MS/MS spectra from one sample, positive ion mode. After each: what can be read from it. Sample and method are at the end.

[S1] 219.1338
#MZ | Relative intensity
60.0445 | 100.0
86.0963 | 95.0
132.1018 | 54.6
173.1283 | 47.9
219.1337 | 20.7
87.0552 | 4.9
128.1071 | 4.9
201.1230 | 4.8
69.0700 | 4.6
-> [M+H]+, C9H18N2O4, CC(C)CC(NC(=O)C(N)CO)C(=O)O, Serylleucine [level 2] Stereochemistry is not determined. Compound class: Organic acids and derivatives / Carboxylic acids and derivatives. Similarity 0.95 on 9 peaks. RT 1.8 min.
Assigned peaks: 219.1337: C9H19N2O4+ (precursor); 201.1230: C9H17N2O3+ (H2O lost); 173.1283: C8H17N2O2+ (CH2O2 lost); 132.1018: C6H14NO2+ (C3H5NO2 lost); 128.1071: C7H14NO+ (C2H5NO3 lost); 87.0552: C3H7N2O+; 86.0963: C5H12N+; 69.0700: C5H9+; 60.0445: C2H6NO+

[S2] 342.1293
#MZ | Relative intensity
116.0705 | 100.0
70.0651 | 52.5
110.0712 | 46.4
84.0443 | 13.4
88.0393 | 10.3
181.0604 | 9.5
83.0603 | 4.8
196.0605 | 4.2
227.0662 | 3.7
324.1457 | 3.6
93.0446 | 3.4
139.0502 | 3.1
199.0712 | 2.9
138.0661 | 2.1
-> Composition C14H20N3O7+; not identified further. Estimated probability 0.97. RT 1.8 min.
Assigned peaks: 196.0605: C9H10NO4+; 181.0604: C8H9N2O3+; 116.0705: C5H10NO2+; 110.0712: C5H8N3+; 88.0393: C3H6NO2+; 84.0443: C4H6NO+; 83.0603: C4H7N2+; 70.0651: C4H8N+
Possible structures (probability): Glu-Asp-Pro, NC(CCC(=O)O)C(=O)NC(CC(=O)O)C(=O)N1CCCC1C(=O)O as [M+H-H2O]+: 21%; O=C(O)CC(NC(=O)C1CCC(=O)N1)C(=O)N1CCCC1C(=O)O as [M+H]+ (in silico): 4%; other: 75%

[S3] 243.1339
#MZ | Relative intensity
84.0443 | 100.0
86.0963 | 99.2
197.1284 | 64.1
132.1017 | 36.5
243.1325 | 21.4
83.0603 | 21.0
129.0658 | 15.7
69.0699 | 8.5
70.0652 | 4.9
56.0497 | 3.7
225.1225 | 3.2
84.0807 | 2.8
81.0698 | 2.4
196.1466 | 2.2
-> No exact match. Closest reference: Pyroglutamylvaline, CC(C)C(NC(=O)C1CCC(=O)N1)C(=O)O ([M+H]+ 229.1183), shifted by +14.0157 (+CH2). 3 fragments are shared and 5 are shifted. That gives C11H18N2O4 ([M+H]+). Suggests one more CH2 (methylated form or homolog). The formula is firmer than the structure. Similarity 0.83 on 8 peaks. RT 1.8 min.
Assigned peaks: 243.1325: C11H19N2O4+ (precursor); 225.1225: C11H17N2O3+ (H2O lost); 197.1284: C10H17N2O2+ (CH2O2 lost); 132.1017: C6H14NO2+; 129.0658: C5H9N2O2+; 86.0963: C5H12N+; 84.0807: C5H10N+; 84.0443: C4H6NO+; 70.0652: C4H8N+; 69.0699: C5H9+; 56.0497: C3H6N+

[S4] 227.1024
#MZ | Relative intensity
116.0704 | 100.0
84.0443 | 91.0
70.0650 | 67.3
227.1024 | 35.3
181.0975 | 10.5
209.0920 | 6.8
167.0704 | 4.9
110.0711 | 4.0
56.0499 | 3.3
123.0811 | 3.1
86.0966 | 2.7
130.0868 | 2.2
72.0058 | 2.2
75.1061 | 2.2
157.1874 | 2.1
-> Neutral formula C10H14N2O4 ([M+H]+); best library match PyroGlu-Pro, SMILES O=C1CCC(C(=O)N2CCCC2C(=O)O)N1. A positional isomer or stereoisomer could give the same spectrum. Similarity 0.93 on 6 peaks. RT 1.8 min.
Assigned peaks: 227.1024: C10H15N2O4+ (precursor); 209.0920: C10H13N2O3+ (H2O lost); 181.0975: C9H13N2O2+ (CH2O2 lost); 116.0704: C5H10NO2+; 84.0443: C4H6NO+ from *C1CCC(=O)N1; 70.0650: C4H8N+ pyrrolinium (proline/pyrrolidine immonium); 56.0499: C3H6N+

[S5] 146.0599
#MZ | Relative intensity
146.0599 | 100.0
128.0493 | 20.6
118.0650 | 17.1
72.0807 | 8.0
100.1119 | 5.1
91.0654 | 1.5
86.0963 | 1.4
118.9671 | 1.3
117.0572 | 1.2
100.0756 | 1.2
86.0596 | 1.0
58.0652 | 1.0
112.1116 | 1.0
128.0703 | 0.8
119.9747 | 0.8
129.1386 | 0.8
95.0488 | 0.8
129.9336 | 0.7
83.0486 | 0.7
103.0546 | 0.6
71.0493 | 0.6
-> Composition C9H8NO+; not identified further. Estimated probability 1.00. RT 1.8 min.
Assigned peaks: 146.0599: C9H8NO+ (precursor); 128.0493: C9H6N+ (H2O lost); 118.0650: C8H8N+ (CO lost)

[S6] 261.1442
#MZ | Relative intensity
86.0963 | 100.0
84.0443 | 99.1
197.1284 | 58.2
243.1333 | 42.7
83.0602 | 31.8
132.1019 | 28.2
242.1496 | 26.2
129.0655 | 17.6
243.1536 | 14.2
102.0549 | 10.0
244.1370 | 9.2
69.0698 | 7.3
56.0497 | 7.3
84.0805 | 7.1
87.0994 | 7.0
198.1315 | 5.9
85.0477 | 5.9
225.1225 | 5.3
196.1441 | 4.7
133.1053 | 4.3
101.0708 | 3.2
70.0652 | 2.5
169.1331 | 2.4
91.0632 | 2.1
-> C11H21N2O5+; most likely C11H20N2O5 as [M+H]+. No structure assigned. Estimated probability 1.00. RT 1.8 min.
Assigned peaks: 243.1333: C11H19N2O4+ (H2O lost); 225.1225: C11H17N2O3+ (2 H2O lost); 197.1284: C10H17N2O2+ (CH2O2 + H2O lost); 132.1019: C6H14NO2+; 129.0655: C5H9N2O2+; 102.0549: C4H8NO2+; 86.0963: C5H12N+; 84.0805: C5H10N+; 84.0443: C4H6NO+; 83.0602: C4H7N2+; 69.0698: C5H9+; 56.0497: C3H6N+
Possible structures for C11H20N2O5 [M+H]+ (probability): glutamylisoleucine, CCC(C)C(NC(=O)C(N)CCC(=O)O)C(=O)O: 43%; Glu-Leu, CC(C)CC(NC(=O)C(N)CCC(=O)O)C(=O)O: 3%; gamma-Glu-Ile, CCC(C)C(NC(=O)CCC(N)C(=O)O)C(=O)O: 3%; other: 51%

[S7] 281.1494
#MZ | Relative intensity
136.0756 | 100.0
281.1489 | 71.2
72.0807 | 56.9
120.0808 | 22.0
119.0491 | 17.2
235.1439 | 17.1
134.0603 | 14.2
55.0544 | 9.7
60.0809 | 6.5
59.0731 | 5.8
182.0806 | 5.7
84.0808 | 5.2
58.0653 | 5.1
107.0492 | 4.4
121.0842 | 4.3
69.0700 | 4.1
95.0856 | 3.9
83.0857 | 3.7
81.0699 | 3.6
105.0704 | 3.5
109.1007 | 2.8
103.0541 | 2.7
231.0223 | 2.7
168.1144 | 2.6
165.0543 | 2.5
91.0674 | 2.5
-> C14H21N2O4+; most likely C14H20N2O4 as [M+H]+. No structure assigned. Estimated probability 0.96. RT 1.8 min.
Assigned peaks: 281.1489: C14H21N2O4+ (precursor); 235.1439: C13H19N2O2+ (CH2O2 lost); 182.0806: C9H12NO3+ (C5H9NO lost); 136.0756: C8H10NO+; 134.0603: C8H8NO+; 120.0808: C8H10N+; 119.0491: C8H7O+; 107.0492: C7H7O+; 84.0808: C5H10N+; 72.0807: C4H10N+; 69.0700: C5H9+; 60.0809: C3H10N+; 58.0653: C3H8N+; 55.0544: C4H7+
Possible structures for C14H20N2O4 [M+H]+ (probability): Val-Tyr, CC(C)C(N)C(=O)NC(Cc1ccc(O)cc1)C(=O)O: 17%; Tyrosyl-Valine, CC(C)C(NC(=O)C(N)Cc1ccc(O)cc1)C(=O)O: 4%; other: 79%

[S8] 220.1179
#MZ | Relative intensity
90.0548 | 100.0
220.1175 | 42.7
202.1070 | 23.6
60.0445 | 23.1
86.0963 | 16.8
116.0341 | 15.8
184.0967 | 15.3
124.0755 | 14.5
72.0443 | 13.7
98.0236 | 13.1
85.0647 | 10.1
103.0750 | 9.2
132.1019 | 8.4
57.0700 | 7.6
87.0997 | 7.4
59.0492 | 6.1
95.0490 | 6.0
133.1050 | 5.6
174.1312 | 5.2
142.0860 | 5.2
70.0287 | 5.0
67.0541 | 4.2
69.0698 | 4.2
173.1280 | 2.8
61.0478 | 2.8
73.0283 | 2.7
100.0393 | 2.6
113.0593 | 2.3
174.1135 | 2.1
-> Putatively pantothenic acid (C9H17NO5, [M+H]+): CC(C)(CO)C(O)C(=O)NCCC(=O)O. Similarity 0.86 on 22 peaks. RT 1.9 min.
Assigned peaks: 220.1175: C9H18NO5+ (precursor); 202.1070: C9H16NO4+ (H2O lost); 184.0967: C9H14NO3+ (2 H2O lost); 142.0860: C7H12NO2+ (C2H6O3 lost); 124.0755: C7H10NO+ (C2H8O4 lost); 116.0341: C4H6NO3+ from *C(=O)NCCC(=O)O; 113.0593: C6H9O2+; 103.0750: C5H11O2+ from *C(O)C(C)(C)CO; 100.0393: C4H6NO2+; 98.0236: C4H4NO2+; 95.0490: C6H7O+; 90.0548: C3H8NO2+; 86.0963: C5H12N+; 85.0647: C5H9O+; 73.0283: C3H5O2+; 72.0443: C3H6NO+; 70.0287: C3H4NO+; 69.0698: C5H9+; 67.0541: C5H7+; 59.0492: C3H7O+; 57.0700: C4H9+

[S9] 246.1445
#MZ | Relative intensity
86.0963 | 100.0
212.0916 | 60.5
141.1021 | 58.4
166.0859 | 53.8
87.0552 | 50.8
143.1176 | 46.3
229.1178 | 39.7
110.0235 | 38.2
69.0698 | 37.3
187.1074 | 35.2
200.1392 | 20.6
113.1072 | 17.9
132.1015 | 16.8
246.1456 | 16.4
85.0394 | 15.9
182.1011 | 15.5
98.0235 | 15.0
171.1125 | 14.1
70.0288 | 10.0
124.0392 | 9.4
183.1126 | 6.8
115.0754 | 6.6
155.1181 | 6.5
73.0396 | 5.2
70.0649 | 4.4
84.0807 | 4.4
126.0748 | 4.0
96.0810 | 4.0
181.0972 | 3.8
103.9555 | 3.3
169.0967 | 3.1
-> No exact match. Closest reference: aspartylleucine, CC(C)CC(NC(=O)C(N)CC(=O)O)C(=O)O ([M+H]+ 247.1288), shifted by -0.9840 (+HN -O). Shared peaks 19, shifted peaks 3. That gives C10H19N3O4 ([M+H]+). The link is tentative. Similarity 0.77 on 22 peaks. RT 1.9 min.
Assigned peaks: 246.1456: C10H20N3O4+ (precursor); 229.1178: C10H17N2O4+ (NH3 lost); 200.1392: C9H18N3O2+ (CH2O2 lost); 187.1074: C8H15N2O3+ (C2H5NO lost); 183.1126: C9H15N2O2+ (CH5NO2 lost); 169.0967: C8H13N2O2+ (C2H7NO2 lost); 166.0859: C9H12NO2+ (CH8N2O2 lost); 155.1181: C8H15N2O+ (C2H5NO3 lost); 143.1176: C7H15N2O+; 141.1021: C7H13N2O+; 132.1015: C6H14NO2+; 124.0392: C6H6NO2+; 113.1072: C6H13N2+; 110.0235: C5H4NO2+; 98.0235: C4H4NO2+; 87.0552: C3H7N2O+; 86.0963: C5H12N+; 85.0394: C3H5N2O+; 84.0807: C5H10N+; 70.0649: C4H8N+; 70.0288: C3H4NO+; 69.0698: C5H9+

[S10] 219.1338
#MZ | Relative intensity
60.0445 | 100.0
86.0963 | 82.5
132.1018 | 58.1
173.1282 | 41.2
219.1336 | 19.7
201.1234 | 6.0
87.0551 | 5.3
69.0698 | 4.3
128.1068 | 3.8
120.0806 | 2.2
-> Putatively Serylleucine (C9H18N2O4, [M+H]+): CC(C)CC(NC(=O)C(N)CO)C(=O)O No standard was run, so an isomer is possible. Belongs to Carboxylic acids and derivatives. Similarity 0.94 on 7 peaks. RT 1.9 min.
Assigned peaks: 219.1336: C9H19N2O4+ (precursor); 201.1234: C9H17N2O3+ (H2O lost); 173.1282: C8H17N2O2+ (CH2O2 lost); 132.1018: C6H14NO2+ (C3H5NO2 lost); 128.1068: C7H14NO+ (C2H5NO3 lost); 87.0551: C3H7N2O+; 86.0963: C5H12N+; 60.0445: C2H6NO+

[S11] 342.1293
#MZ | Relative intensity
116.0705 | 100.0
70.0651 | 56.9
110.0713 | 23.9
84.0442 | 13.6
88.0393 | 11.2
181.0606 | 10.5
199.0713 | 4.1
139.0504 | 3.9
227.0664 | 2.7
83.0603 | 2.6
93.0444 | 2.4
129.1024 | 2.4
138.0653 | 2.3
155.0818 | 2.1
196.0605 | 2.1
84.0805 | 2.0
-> C14H20N3O7+; most likely C14H19N3O7 as [M+H]+. No structure assigned. Estimated probability 0.90. RT 1.9 min.
Assigned peaks: 199.0713: C8H11N2O4+; 181.0606: C8H9N2O3+; 116.0705: C5H10NO2+; 110.0713: C5H8N3+; 88.0393: C3H6NO2+; 84.0442: C4H6NO+; 70.0651: C4H8N+
Possible structures (probability): O=C(O)CC(NC(=O)C1CCC(=O)N1)C(=O)N1CCCC1C(=O)O as [M+H]+ (in silico): 21%; Glu-Asp-Pro, NC(CCC(=O)O)C(=O)NC(CC(=O)O)C(=O)N1CCCC1C(=O)O as [M+H-H2O]+: 3%; other: 76%

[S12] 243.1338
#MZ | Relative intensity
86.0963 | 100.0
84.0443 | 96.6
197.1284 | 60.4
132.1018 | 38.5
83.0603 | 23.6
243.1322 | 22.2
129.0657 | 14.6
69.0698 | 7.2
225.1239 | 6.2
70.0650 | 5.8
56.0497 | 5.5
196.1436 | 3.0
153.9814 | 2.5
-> Level 3: related to the [M+H]+ ion of Pyroglutamylvaline, CC(C)C(NC(=O)C1CCC(=O)N1)C(=O)O, with +CH2 (+14.0157 Da). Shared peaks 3, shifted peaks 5. That gives C11H18N2O4 ([M+H]+). Reads as one more CH2 (methylated form or homolog). Treat the relationship as a lead only. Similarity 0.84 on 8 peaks. May be an in-source fragment of S6. RT 1.9 min.
Assigned peaks: 243.1322: C11H19N2O4+ (precursor); 225.1239: C11H17N2O3+ (H2O lost); 197.1284: C10H17N2O2+ (CH2O2 lost); 132.1018: C6H14NO2+; 129.0657: C5H9N2O2+; 86.0963: C5H12N+; 84.0443: C4H6NO+; 70.0650: C4H8N+; 69.0698: C5H9+; 56.0497: C3H6N+

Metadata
Organism: Mus musculus
Mass spectrometer: Q Exactive
Preparation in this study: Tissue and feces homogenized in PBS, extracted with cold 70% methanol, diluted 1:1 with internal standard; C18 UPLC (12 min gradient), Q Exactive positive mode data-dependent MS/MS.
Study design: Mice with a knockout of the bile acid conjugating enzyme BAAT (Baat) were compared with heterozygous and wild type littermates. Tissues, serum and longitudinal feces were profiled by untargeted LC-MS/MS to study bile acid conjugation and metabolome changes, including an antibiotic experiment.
Sample: material: cecum; extract: 70% methanol
Title: BAAT knockout mouse metabolome
